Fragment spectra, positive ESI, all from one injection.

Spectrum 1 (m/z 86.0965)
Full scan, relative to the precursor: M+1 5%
(41.0385, 16) C3H5+ (C2H7N lost); (42.0337, 4) C2H4N+ (C3H8 lost); (43.0542, 4) C3H7+ (C2H5N lost); (44.0130, 3); (44.0493, 30) C2H6N+ (C3H6 lost); (56.0494, 10) C3H6N+ (C2H6 lost); (57.0571, 12); (58.0649, 29) C3H8N+ (C2H4 lost); (68.0493, 8); (68.0652, 3); (69.0697, 12) C5H9+ (NH3 lost); (86.0962, 100) C5H12N+ (precursor).
Call: The ion is C5H12N+. May be an in-source fragment. RT = 10.0 min Energy setting: 35.

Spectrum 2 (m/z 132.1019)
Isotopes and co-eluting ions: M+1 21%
(41.0385, 11) C3H5+ (C3H9NO2 lost); (44.0493, 21) C2H6N+ (C4H8O2 lost); (69.0696, 22) C5H9+ (CH5NO2 lost); (86.0962, 100) C5H12N+ (CH2O2 lost).
Call: Tentative: Norleucine (C6H13NO2, [M+H]+), CCCCC(N)C(=O)O, or a close isomer. The spectrum does not separate it from Isoleucine (CCC(C)C(N)C(=O)O). Compound class: Carboxylic acids and derivatives. RT = 9.9 min Energy setting: 35.

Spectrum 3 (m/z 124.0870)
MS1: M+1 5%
(41.0682, 4); (42.0337, 60) C2H4N+ (C4H6N2 lost); (45.9663, 3); (66.0336, 6) C4H4N+ (C2H6N2 lost); (75.0433, 3); (83.0602, 42) C4H7N2+ (C2H3N lost); (124.0866, 100) C6H10N3+ (precursor).
Call: The ion is C6H10N3+. RT = 10.0 min Energy setting: 35.

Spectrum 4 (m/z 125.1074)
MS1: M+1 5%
(41.0385, 3) C3H5+ (C4H8N2 lost); (42.0337, 7) C2H4N+ (C5H9N lost); (57.0697, 21) C4H9+ (C3H4N2 lost); (69.0445, 36) C3H5N2+ (C4H8 lost); (95.0602, 7) C5H7N2+ (C2H6 lost); (107.0602, 3); (109.0757, 21) C6H9N2+ (CH4 lost); (110.0836, 27); (125.1071, 100) C7H13N2+ (precursor).
Call: The ion is C7H13N2+. Class: Azoles. RT = 10.1 min Energy setting: 35.

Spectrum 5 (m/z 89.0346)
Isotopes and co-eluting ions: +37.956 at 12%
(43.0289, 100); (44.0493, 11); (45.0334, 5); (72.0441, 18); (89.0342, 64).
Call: C2H5N2O2+; most likely C2H4N2O2 as [M+H]+. No structure assigned. Class: Carboxylic acids and derivatives. RT = 10.1 min Energy setting: 35.

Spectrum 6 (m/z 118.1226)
(58.0649, 45) C3H8N+ (C3H8O lost); (59.0728, 26); (86.0962, 100) C5H12N+ (CH4O lost); (118.1224, 16) C6H16NO+ (precursor).
Call: The ion is C6H16NO+. RT = 10.0 min Energy setting: 35.
Possible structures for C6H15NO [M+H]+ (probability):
  N,N-diethylethanamine oxide, CC[N+]([O-])(CC)CC, p=0.11
  other, p=0.89

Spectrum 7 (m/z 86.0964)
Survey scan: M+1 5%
(41.0385, 38) C3H5+ (C2H7N lost); (42.0337, 7) C2H4N+ (C3H8 lost); (44.0494, 77) C2H6N+ (C3H6 lost); (56.0493, 21) C3H6N+ (C2H6 lost); (57.0571, 27); (58.0650, 23) C3H8N+ (C2H4 lost); (68.0494, 5); (69.0697, 25) C5H9+ (NH3 lost); (71.0727, 4); (86.0962, 100) C5H12N+ (precursor).
Call: The ion is C5H12N+. May be an in-source fragment. RT = 10.0 min Energy setting: 35.

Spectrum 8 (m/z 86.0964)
(41.0384, 12) C3H5+ (C2H7N lost); (44.0493, 20) C2H6N+ (C3H6 lost); (45.9312, 4); (49.9083, 4); (56.0493, 7) C3H6N+ (C2H6 lost); (57.0571, 7); (58.0649, 34) C3H8N+ (C2H4 lost); (68.0494, 5); (69.0697, 8) C5H9+ (NH3 lost); (71.0727, 4); (86.0962, 100) C5H12N+ (precursor).
Call: The ion is C5H12N+. May be an in-source fragment. RT = 10.1 min Energy setting: 35.

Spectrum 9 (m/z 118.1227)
(58.0649, 54) C3H8N+ (C3H8O lost); (59.0728, 31); (86.0962, 100) C5H12N+ (CH4O lost); (118.1223, 17) C6H16NO+ (precursor).
Call: The ion is C6H16NO+. RT = 10.0 min Energy setting: 35.
Possible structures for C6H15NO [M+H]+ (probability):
  N,N-diethylethanamine oxide, CC[N+]([O-])(CC)CC, p=0.11
  other, p=0.89

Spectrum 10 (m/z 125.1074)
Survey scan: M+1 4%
(40.9526, 3); (41.0385, 5) C3H5+ (C4H8N2 lost); (42.0337, 8) C2H4N+ (C5H9N lost); (52.0801, 3); (52.9461, 3); (56.0493, 3) C3H6N+ (C4H7N lost); (57.0697, 16) C4H9+ (C3H4N2 lost); (68.0606, 3); (69.0445, 38) C3H5N2+ (C4H8 lost); (70.0367, 2); (75.0857, 3); (93.0252, 3); (95.0601, 4) C5H7N2+ (C2H6 lost); (109.0757, 22) C6H9N2+ (CH4 lost); (110.0837, 23); (125.1071, 100) C7H13N2+ (precursor).
Call: The ion is C7H13N2+. Class: Azoles. RT = 10.0 min Energy setting: 35.

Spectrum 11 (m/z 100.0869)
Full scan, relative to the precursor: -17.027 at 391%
(42.0337, 58) C2H4N+ (C2H6N2 lost); (43.0177, 5); (44.0494, 10) C2H6N+ (C2H4N2 lost); (55.0541, 15); (56.0493, 29) C3H6N+ (CH4N2 lost); (57.0446, 7) C2H5N2+ (C2H5N lost); (59.0602, 100) C2H7N2+ (C2H3N lost); (68.9945, 5); (71.0602, 7) C3H7N2+ (CH3N lost); (83.0602, 94) C4H7N2+ (NH3 lost); (83.0854, 6); (100.0867, 52) C4H10N3+ (precursor).
Call: The ion is C4H10N3+. Class: Organonitrogen compounds. RT = 10.1 min Energy setting: 35.

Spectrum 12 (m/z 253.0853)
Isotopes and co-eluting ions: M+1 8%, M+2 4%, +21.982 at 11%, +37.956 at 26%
(44.0493, 7) C2H6N+; (56.0493, 9) C3H6N+ (C5H11NO5S lost); (58.0650, 9) C3H8N+ (C5H9NO5S lost); (70.0649, 46) C4H8N+ (C4H9NO5S lost); (74.0599, 15) C3H8NO+ (C5H9NO4S lost); (86.0599, 11) C4H8NO+ (C4H9NO4S lost); (88.0755, 100) C4H10NO+ (C4H7NO4S lost); (100.0755, 20) C5H10NO+ (C3H7NO4S lost); (102.0912, 26) C5H12NO+ (C3H5NO4S lost); (116.0943, 5); (126.0786, 22); (127.1230, 5) C7H15N2+ (CH2O5S lost); (128.0704, 26) C6H10NO2+ (C2H7NO3S lost); (145.1335, 38) C7H17N2O+ (CO4S lost); (152.0375, 94) C4H10NO3S+ (C4H7NO2 lost); (166.0531, 22) C5H12NO3S+ (C3H5NO2 lost); (225.0904, 29) C7H17N2O4S+ (CO lost); (235.0748, 9) C8H15N2O4S+ (H2O lost); (253.0854, 24) C8H17N2O5S+ (precursor).
Call: C8H17N2O5S+; most likely C8H16N2O5S as [M+H]+. No structure assigned. Class: Carboxylic acids and derivatives. RT = 10.1 min Energy setting: 35.
Possible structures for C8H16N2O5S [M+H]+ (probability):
  O=C1CN(CCO)CCN1CCS(=O)(=O)O (in silico), p=0.09
  O=C1CN(CCS(=O)(=O)O)CCN1CCO (in silico), p=0.05
  other, p=0.86

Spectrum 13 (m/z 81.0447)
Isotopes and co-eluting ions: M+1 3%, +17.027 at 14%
(40.0182, 52) C2H2N+ (C2H3N lost); (41.0384, 25) C3H5+ (CN2 lost); (43.9847, 23); (54.0337, 100) C3H4N+ (HCN lost); (65.8999, 24); (81.0447, 28) C4H5N2+ (precursor).
Call: The ion is C4H5N2+. RT = 10.1 min Energy setting: 35.

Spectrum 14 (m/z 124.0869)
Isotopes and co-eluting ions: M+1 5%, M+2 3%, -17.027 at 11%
(42.0337, 63) C2H4N+ (C4H6N2 lost); (45.9572, 3); (45.9737, 3); (66.0337, 7) C4H4N+ (C2H6N2 lost); (83.0601, 41) C4H7N2+ (C2H3N lost); (106.9138, 3); (107.0603, 7) C6H7N2+ (NH3 lost); (124.0866, 100) C6H10N3+ (precursor).
Call: The ion is C6H10N3+. RT = 10.1 min Energy setting: 35.

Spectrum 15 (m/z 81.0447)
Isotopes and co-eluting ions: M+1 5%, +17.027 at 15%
(40.0181, 98) C2H2N+ (C2H3N lost); (54.0336, 100) C3H4N+ (HCN lost); (72.9397, 26); (81.0445, 37) C4H5N2+ (precursor).
Call: The ion is C4H5N2+. RT = 10.2 min Energy setting: 35.

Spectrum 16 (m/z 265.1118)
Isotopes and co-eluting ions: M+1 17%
(81.0445, 12) C4H5N2+ (C8H12N2OS lost); (122.0710, 100) C6H8N3+ (C6H9NOS lost); (144.0476, 20) C6H10NOS+ (C6H7N3 lost).
Call: The ion is C12H17N4OS+. Class: Diazines. RT = 9.9 min Energy setting: 35.

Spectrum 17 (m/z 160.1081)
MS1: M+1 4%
(42.0337, 5) C2H4N+ (C4H10N2O2 lost); (44.0493, 47) C2H6N+ (C4H8N2O2 lost); (45.0333, 20) C2H5O+ (C4H9N3O lost); (56.9338, 5); (70.0649, 32) C4H8N+ (C2H6N2O2 lost); (71.0602, 45) C3H7N2+ (C3H7NO2 lost); (72.0442, 100) C3H6NO+ (C3H8N2O lost); (88.0755, 45) C4H10NO+ (C2H4N2O lost); (89.0707, 34) C3H9N2O+ (C3H5NO lost); (115.0863, 39) C5H11N2O+ (CH3NO lost); (116.0704, 90) C5H10NO2+ (CH4N2 lost); (117.0909, 5); (132.1132, 12) C5H14N3O+ (CO lost); (143.0812, 40) C6H11N2O2+ (NH3 lost); (160.1076, 14) C6H14N3O2+ (precursor).
Call: The ion is C6H14N3O2+. RT = 10.0 min Energy setting: 35.

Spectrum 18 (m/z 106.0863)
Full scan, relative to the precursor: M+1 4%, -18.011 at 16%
(41.0385, 5) C3H5+ (CH7NO2 lost); (42.0337, 40) C2H4N+ (C2H8O2 lost); (44.0494, 52) C2H6N+ (C2H6O2 lost); (45.0334, 65) C2H5O+ (C2H7NO lost); (58.0649, 18); (68.0495, 4); (70.0649, 100) C4H8N+ (2 H2O lost); (88.0755, 93) C4H10NO+ (H2O lost); (106.0860, 79) C4H12NO2+ (precursor).
Call: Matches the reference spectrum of Diethanolamine. Formula C4H11NO2, ion [M+H]+, structure OCCNCCO. Belongs to Organonitrogen compounds. RT = 10.0 min Energy setting: 35.

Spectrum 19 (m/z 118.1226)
(58.0650, 73) C3H8N+ (C3H8O lost); (59.0728, 45); (86.0962, 100) C5H12N+ (CH4O lost); (118.1224, 16) C6H16NO+ (precursor).
Call: The ion is C6H16NO+. RT = 9.8 min Energy setting: 35.
Possible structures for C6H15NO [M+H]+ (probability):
  N,N-diethylethanamine oxide, CC[N+]([O-])(CC)CC, p=0.11
  other, p=0.89

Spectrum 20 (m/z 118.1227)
(58.0649, 52) C3H8N+ (C3H8O lost); (59.0728, 30); (86.0962, 100) C5H12N+ (CH4O lost); (118.1224, 18) C6H16NO+ (precursor).
Call: The ion is C6H16NO+. RT = 10.1 min Energy setting: 35.
Possible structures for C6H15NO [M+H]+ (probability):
  N,N-diethylethanamine oxide, CC[N+]([O-])(CC)CC, p=0.11
  other, p=0.89

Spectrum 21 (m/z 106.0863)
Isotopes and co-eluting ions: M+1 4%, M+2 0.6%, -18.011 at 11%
(41.0385, 5) C3H5+ (CH7NO2 lost); (42.0337, 40) C2H4N+ (C2H8O2 lost); (44.0493, 43) C2H6N+ (C2H6O2 lost); (45.0334, 50) C2H5O+ (C2H7NO lost); (70.0649, 100) C4H8N+ (2 H2O lost); (88.0755, 83) C4H10NO+ (H2O lost); (106.0860, 63) C4H12NO2+ (precursor).
Call: [M+H]+ of Diethanolamine (C4H11NO2); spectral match. OCCNCCO. Compound class: Organic nitrogen compounds / Organonitrogen compounds. RT = 10.1 min Energy setting: 35.

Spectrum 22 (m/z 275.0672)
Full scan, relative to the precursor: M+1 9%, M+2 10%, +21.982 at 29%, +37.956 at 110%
(84.0779, 47); (89.8693, 48); (94.9295, 59); (109.1190, 55); (126.0788, 63); (167.1157, 100) C7H16N2NaO+ (CO4S lost); (257.0559, 61) C8H14N2NaO4S+ (H2O lost).
Call: C8H16N2NaO5S+; most likely C8H16N2O5S as [M+Na]+. No structure assigned. Class: Carboxylic acids and derivatives. Another ion of the same compound would help confirm this. RT = 10.1 min Energy setting: 35.

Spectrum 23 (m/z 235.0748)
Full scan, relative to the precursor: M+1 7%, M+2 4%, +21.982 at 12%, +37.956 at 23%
(56.0493, 4) C3H6N+ (C5H9NO4S lost); (83.0602, 5) C4H7N2+ (C4H8O4S lost); (98.0836, 7); (125.0705, 5) C6H9N2O+ (C2H6O3S lost); (126.0785, 100); (127.0861, 4) C6H11N2O+ (C2H4O3S lost); (235.0745, 26) C8H15N2O4S+ (precursor).
Call: The ion is C8H15N2O4S+. Another ion of the same compound would help confirm this. RT = 10.1 min Energy setting: 35.

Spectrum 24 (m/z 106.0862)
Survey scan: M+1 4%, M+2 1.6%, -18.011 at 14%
(41.0385, 5) C3H5+ (CH7NO2 lost); (42.0337, 39) C2H4N+ (C2H8O2 lost); (44.0494, 47) C2H6N+ (C2H6O2 lost); (45.0334, 50) C2H5O+ (C2H7NO lost); (70.0649, 100) C4H8N+ (2 H2O lost); (88.0755, 86) C4H10NO+ (H2O lost); (106.0860, 65) C4H12NO2+ (precursor).
Call: Diethanolamine, C4H11NO2, [M+H]+, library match (level 2). SMILES OCCNCCO. Class: Organic nitrogen compounds > Organonitrogen compounds. RT = 9.8 min Energy setting: 35.

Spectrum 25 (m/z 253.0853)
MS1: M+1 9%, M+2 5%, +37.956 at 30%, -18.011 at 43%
(58.0650, 6) C3H8N+ (C5H9NO5S lost); (59.0602, 10) C2H7N2+ (C6H10O5S lost); (70.0649, 43) C4H8N+ (C4H9NO5S lost); (74.0598, 21) C3H8NO+ (C5H9NO4S lost); (88.0754, 92) C4H10NO+ (C4H7NO4S lost); (94.9295, 6); (96.9957, 5) CH5O3S+ (C7H12N2O2 lost); (100.0754, 25) C5H10NO+ (C3H7NO4S lost); (102.0910, 29) C5H12NO+ (C3H5NO4S lost); (112.8956, 9); (126.0788, 12); (128.0702, 19) C6H10NO2+ (C2H7NO3S lost); (145.1333, 37) C7H17N2O+ (CO4S lost); (151.1402, 6); (152.0373, 100) C4H10NO3S+ (C4H7NO2 lost); (166.0528, 18) C5H12NO3S+ (C3H5NO2 lost); (178.8400, 6); (225.0901, 34) C7H17N2O4S+ (CO lost); (235.0753, 8); (253.0848, 29) C8H17N2O5S+ (precursor).
Call: C8H17N2O5S+; most likely C8H16N2O5S as [M+H]+. No structure assigned. Class: Carboxylic acids and derivatives. RT = 10.1 min Energy setting: 35.
Possible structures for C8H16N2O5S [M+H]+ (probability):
  O=C1CN(CCO)CCN1CCS(=O)(=O)O (in silico), p=0.09
  O=C1CN(CCS(=O)(=O)O)CCN1CCO (in silico), p=0.05
  other, p=0.86

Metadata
Organism: Homo sapiens
MS platform: Thermo Orbitrap Fusion Lumos Tribrid
Method: HILIC positive mode
Material: CAR-T cells
Health: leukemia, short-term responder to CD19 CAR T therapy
Treatment: untreated control
Sample metadata: outcome: Short term responders
Title: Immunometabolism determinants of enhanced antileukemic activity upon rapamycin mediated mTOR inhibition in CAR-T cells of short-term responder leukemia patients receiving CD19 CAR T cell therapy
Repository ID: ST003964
